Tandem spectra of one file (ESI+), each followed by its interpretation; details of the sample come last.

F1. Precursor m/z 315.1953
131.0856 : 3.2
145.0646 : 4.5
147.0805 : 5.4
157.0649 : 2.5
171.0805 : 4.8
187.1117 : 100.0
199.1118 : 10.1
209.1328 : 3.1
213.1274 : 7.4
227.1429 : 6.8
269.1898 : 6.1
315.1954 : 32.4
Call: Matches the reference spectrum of 1,4a-dimethyl-9-oxo-7-propan-2-yl-3,4,10,10a-tetrahydro-2H-phenanthrene-1-carboxylic acid. Formula C20H26O3, ion [M+H]+, structure OC(=O)C1(C)CCCC2(C)c3ccc(C(C)C)cc3C(=O)CC12. Class: Lipids and lipid-like molecules > Prenol lipids. It comes off at 589 s.
Fragment ions: 131.0856 C10H11+; 145.0646 C10H9O+; 147.0805 C10H11O+; 171.0805 C12H11O+; 187.1117 C13H15O+; 199.1118 C14H15O+; 209.1328 C16H17+; 213.1274 C15H17O+; 227.1429 C16H19O+ loss of C4H8O2; 269.1898 C19H25O+ loss of CH2O2; 315.1954 precursor

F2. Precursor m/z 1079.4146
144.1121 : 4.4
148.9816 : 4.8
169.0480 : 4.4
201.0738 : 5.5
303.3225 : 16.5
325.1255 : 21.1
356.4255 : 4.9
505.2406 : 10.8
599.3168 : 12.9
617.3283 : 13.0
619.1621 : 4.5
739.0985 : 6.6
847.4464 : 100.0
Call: [M+Na]+ of C52H74Cl2O18. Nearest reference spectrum Fidaxomicin, CCc1c(Cl)c(O)c(Cl)c(O)c1C(=O)OC1C(C)OC(OCC2=CC=CCC(O)C(C)=CC(CC)C(OC3OC(C)(C)C(OC(=O)C(C)C)C(O)C3O)C(C)=CC(C)=CCC(C(C)O)OC2=O)C(OC)C1O; the fit is partial, so an isomer is as likely. Compound class: Phenylpropanoids and polyketides > Macrolides and analogues. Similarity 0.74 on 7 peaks. It comes off at 591 s.
Fragment ions: 169.0480 C6H10NaO4+; 201.0738 C7H14NaO5+; 325.1255 C14H22NaO7+; 599.3168 C26H53ClNaO11+

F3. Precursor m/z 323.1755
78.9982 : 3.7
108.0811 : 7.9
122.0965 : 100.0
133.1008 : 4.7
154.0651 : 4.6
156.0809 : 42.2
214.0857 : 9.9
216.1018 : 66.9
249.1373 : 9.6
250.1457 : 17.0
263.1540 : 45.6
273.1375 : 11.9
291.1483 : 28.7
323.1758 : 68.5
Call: Ion formula C20H23N2O2+; adduct and structure open. It comes off at 593 s.
Fragment ions: 108.0811 C7H10N+; 122.0965 C8H12N+; 133.1008 C10H13+; 154.0651 C11H8N+; 156.0809 C11H10N+; 214.0857 C13H12NO2+; 216.1018 C13H14NO2+; 250.1457 C17H18N2+•; 263.1540 C18H19N2+ loss of C2H4O2; 323.1758 precursor

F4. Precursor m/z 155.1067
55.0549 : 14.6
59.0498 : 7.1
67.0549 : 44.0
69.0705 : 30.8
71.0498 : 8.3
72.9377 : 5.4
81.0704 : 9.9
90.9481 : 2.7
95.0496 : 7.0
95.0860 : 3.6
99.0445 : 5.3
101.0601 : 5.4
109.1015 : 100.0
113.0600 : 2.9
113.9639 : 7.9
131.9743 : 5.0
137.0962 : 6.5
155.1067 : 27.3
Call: Ion formula C9H15O2+; adduct and structure open. It comes off at 597 s.
Fragment ions: 55.0549 C4H7+; 59.0498 C3H7O+ loss of C6H8O; 67.0549 C5H7+ loss of C4H8O2; 69.0705 C5H9+ loss of C4H6O2; 71.0498 C4H7O+ loss of C5H8O; 81.0704 C6H9+ loss of C3H6O2; 95.0496 C6H7O+ loss of C3H8O; 99.0445 C5H7O2+ loss of C4H8; 101.0601 C5H9O2+ loss of C4H6; 109.1015 C8H13+ loss of CH2O2; 137.0962 C9H13O+ loss of H2O; 155.1067 precursor

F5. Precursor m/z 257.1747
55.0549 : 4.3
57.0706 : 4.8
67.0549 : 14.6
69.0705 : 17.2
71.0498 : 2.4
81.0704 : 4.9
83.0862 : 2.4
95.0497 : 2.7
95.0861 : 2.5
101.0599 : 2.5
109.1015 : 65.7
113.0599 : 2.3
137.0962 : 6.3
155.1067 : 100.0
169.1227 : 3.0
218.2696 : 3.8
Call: C14H25O4+; most likely C14H24O4 as [M+H]+. No structure assigned. It comes off at 597 s.
Fragment ions: 55.0549 C4H7+; 57.0706 C4H9+; 67.0549 C5H7+; 69.0705 C5H9+; 81.0704 C6H9+; 109.1015 C8H13+; 137.0962 C9H13O+; 155.1067 C9H15O2+

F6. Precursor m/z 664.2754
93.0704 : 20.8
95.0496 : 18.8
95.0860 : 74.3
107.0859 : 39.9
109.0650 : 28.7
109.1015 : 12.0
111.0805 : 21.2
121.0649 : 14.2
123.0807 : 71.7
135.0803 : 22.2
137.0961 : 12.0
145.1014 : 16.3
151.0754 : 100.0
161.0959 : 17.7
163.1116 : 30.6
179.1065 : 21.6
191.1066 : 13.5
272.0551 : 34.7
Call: Ion formula C36H42NO11+; adduct and structure open. It comes off at 598 s.
Fragment ions: 93.0704 C7H9+; 95.0496 C6H7O+; 95.0860 C7H11+; 107.0859 C8H11+; 109.0650 C7H9O+; 109.1015 C8H13+; 111.0805 C7H11O+; 121.0649 C8H9O+; 123.0807 C8H11O+; 135.0803 C9H11O+; 137.0961 C9H13O+; 145.1014 C11H13+; 151.0754 C9H11O2+; 161.0959 C11H13O+; 163.1116 C11H15O+; 179.1065 C11H15O2+; 191.1066 C12H15O2+; 272.0551 C14H10NO5+

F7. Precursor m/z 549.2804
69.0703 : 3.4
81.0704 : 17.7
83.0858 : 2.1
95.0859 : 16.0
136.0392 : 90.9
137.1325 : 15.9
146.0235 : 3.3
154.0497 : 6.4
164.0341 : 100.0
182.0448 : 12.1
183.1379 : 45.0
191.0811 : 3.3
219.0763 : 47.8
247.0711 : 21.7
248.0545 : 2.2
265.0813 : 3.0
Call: [M+H]+ of Antimycin A (C28H40N2O9); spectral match. CCCCCCC1C(=O)OC(C)C(NC(=O)c2cccc(NC=O)c2O)C(=O)OC(C)C1OC(=O)CC(C)C. Class: Organic acids and derivatives > Carboxylic acids and derivatives. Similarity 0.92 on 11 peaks. It comes off at 600 s.
Fragment ions: 81.0704 C6H9+; 95.0859 C7H11+; 136.0392 C7H6NO2+; 137.1325 C10H17+; 154.0497 C7H8NO3+; 164.0341 C8H6NO3+; 182.0448 C8H8NO4+; 183.1379 C11H19O2+; 219.0763 C11H11N2O3+; 247.0711 C12H11N2O4+; 265.0813 C12H13N2O5+

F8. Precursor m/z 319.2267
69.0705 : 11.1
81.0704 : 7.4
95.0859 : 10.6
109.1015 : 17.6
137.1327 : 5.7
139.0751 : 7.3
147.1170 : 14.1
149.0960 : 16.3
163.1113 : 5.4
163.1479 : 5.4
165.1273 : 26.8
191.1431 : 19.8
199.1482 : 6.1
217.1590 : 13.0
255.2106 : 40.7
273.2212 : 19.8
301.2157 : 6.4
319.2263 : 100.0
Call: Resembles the [M+H-H2O]+ spectrum of 7-hydroxy-1,4a-dimethyl-9-oxo-7-propan-2-yl-2,3,4,4b,5,6,10,10a-octahydrophenanthrene-1-carboxylic acid (CC(C)C1(O)C=C2C(=O)CC3C(C)(C(=O)O)CCCC3(C)C2CC1, m/z 317.2111); the precursor differs by +H2. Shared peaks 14, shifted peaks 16. That gives C20H31O3+. The formula is firmer than the structure. It comes off at 602 s.
Fragment ions: 81.0704 C6H9+; 95.0859 C7H11+; 109.1015 C8H13+; 137.1327 C10H17+; 139.0751 C8H11O2+; 147.1170 C11H15+; 149.0960 C10H13O+; 163.1113 C11H15O+; 163.1479 C12H19+; 165.1273 C11H17O+; 191.1431 C13H19O+; 199.1482 C15H19+; 217.1590 C15H21O+; 255.2106 C19H27+ loss of CH2O2 + H2O; 273.2212 C19H29O+ loss of CH2O2; 301.2157 C20H29O2+ loss of H2O; 319.2263 precursor

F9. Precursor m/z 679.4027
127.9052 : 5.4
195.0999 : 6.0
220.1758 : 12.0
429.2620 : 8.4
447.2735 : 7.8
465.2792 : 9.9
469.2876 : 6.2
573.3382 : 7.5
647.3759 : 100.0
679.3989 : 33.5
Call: C35H60NaO11+; most likely C35H60O11 as [M+Na]+. No structure assigned. Likely class: Fatty Acyls. It comes off at 603 s.
Fragment ions: 195.0999 C9H16NaO3+; 429.2620 C24H38NaO5+; 647.3759 C34H56NaO10+ loss of CH4O; 679.3989 precursor
Ranked candidates for C35H60O11 [M+Na]+: Monensin B, COC(C(C)C(=O)O)C(C)C1OC2(CCC(C)(C3CCC(C)(C4OC(C5OC(O)(CO)C(C)CC5C)CC4C)O3)O2)CC(O)C1C, p=51%; COC(C(C)C(=O)O)C(C)C1OC2(CCC(C)(C3CCC(C)(C4OC(C5OC(C)(O)C(C)CC5C)CC4(C)O)O3)O2)CC(O)C1C (in silico), p=3%; none of these, p=46%

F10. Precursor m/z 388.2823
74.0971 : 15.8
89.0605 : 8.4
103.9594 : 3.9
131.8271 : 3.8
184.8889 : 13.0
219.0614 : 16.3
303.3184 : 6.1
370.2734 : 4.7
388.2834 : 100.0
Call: Unassigned. It comes off at 604 s.

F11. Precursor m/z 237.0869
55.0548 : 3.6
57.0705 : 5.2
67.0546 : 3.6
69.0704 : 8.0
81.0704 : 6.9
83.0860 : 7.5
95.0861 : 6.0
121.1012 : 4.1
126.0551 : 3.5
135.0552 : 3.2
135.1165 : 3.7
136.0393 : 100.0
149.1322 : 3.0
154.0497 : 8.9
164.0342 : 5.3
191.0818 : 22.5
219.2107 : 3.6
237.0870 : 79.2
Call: Ion formula C11H13N2O4+; adduct and structure open. It comes off at 611 s.
Fragment ions: 57.0705 C4H9+; 69.0704 C5H9+; 81.0704 C6H9+; 95.0861 C7H11+; 121.1012 C9H13+; 136.0393 C7H6NO2+; 154.0497 C7H8NO3+ loss of C4H5NO; 164.0342 C8H6NO3+ loss of C3H7NO; 191.0818 C10H11N2O2+ loss of CH2O2; 237.0870 precursor

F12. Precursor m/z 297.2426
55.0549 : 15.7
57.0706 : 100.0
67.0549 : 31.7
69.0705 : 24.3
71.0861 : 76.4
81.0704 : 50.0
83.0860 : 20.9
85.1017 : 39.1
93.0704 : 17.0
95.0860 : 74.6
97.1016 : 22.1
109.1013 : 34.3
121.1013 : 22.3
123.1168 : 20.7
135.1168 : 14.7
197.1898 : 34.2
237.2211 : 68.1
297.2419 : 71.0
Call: Ion formula C18H33O3+; adduct and structure open. It comes off at 615 s.
Fragment ions: 55.0549 C4H7+; 57.0706 C4H9+; 67.0549 C5H7+; 69.0705 C5H9+; 71.0861 C5H11+; 81.0704 C6H9+; 83.0860 C6H11+; 85.1017 C6H13+; 93.0704 C7H9+; 95.0860 C7H11+; 97.1016 C7H13+; 109.1013 C8H13+; 121.1013 C9H13+; 123.1168 C9H15+; 135.1168 C10H15+; 197.1898 C13H25O+; 237.2211 C16H29O+ loss of C2H4O2; 297.2419 precursor

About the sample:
Mass spectrometer: Q Exactive HF
Preparation in this study: Natural product standards at 5 ug/mL; DDA LC-MS/MS on Q Exactive HF with stepped normalized collision energy 20-30-40.
Method: DDA, stepped NCE 20-30-40, Q Exactive HF
Dose: 5 ug/mL
Run type: standard
Material: natural product standards
Project: CMFI Mass Spec Seminar Test Data
